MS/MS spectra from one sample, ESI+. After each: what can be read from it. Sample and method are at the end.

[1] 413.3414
413.3412:100[precursor] 83.0856:18[C6H11+] 81.0700:16[C6H9+] 151.0749:9[C9H11O2+] 95.0854:6[C7H11+] 395.3316:6[C28H43O+] 125.1319:5[C9H17+] 107.0852:5[C8H11+] 93.0698:5[C7H9+] 109.1009:4[C8H13+] 147.1167:4[C11H15+] 133.1016:3 271.2050:3[C19H27O+] 130.9142:3 350.8586:3 145.1006:3[C11H13+] 167.0673:2
Annotation: The ion is C28H45O2+. Likely class: Steroids and steroid derivatives. (p = 1.00). It comes off at 660 s.

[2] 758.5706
184.0732:100[C5H15NO4P+] 86.0964:20[C5H12N+] 124.9997:14[C2H6O4P+]
Annotation: Lipid: PC 34:2 (C42H80NO8P, [M+H]+). It comes off at 662 s.

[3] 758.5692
184.0731:100[C5H15NO4P+] 86.0964:21[C5H12N+] 124.9997:12[C2H6O4P+]
Annotation: phosphatidylcholine; PC 34:2; C42H80NO8P; [M+H]+. It comes off at 664 s.

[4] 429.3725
165.0909:100[C10H13O2+] 205.1218:15[C13H17O2+] 411.3618:12[C29H47O+] 167.0699:9 95.0854:7[C7H11+] 137.0958:6[C9H13O+] 109.1010:6[C8H13+] 81.0699:5[C6H9+] 83.0855:4[C6H11+] 149.0958:4[C10H13O+] 97.1012:4 71.0859:3
Annotation: The ion is C29H49O2+. Likely class: Prenol lipids. (p = 0.99). It comes off at 674 s.

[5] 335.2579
335.2576:100[precursor] 81.0700:82[C6H9+] 95.0854:72[C7H11+] 93.0698:49[C7H9+] 79.0543:37[C6H7+] 109.1011:33[C8H13+] 107.0854:25[C8H11+] 121.1010:25 91.0542:19[C7H7+] 135.1165:16 105.0697:14[C8H9+] 119.0854:14[C9H11+] 131.0853:11[C10H11+] 133.1011:10 261.2205:10[C18H29O+] 123.1166:10 149.1324:9[C11H17+] 83.0855:9[C6H11+] 145.1011:8[C11H13+] 147.1167:7[C11H15+] 161.1326:6[C12H17+] 173.1320:6[C13H17+]
Annotation: The ion is C21H35O3+. (p = 1.00). It comes off at 677 s.

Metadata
Organisms in the study include: Homo sapiens, Solanum lycopersicum
Mass spectrometer: Q Exactive
Material: mixture of extracts
Group: mixture percent fecal 1_fecal 2_tomato_serum: 40_20_20_20
Method: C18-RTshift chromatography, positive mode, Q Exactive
Extract: 70/30 methanol/water, SPE
Dataset: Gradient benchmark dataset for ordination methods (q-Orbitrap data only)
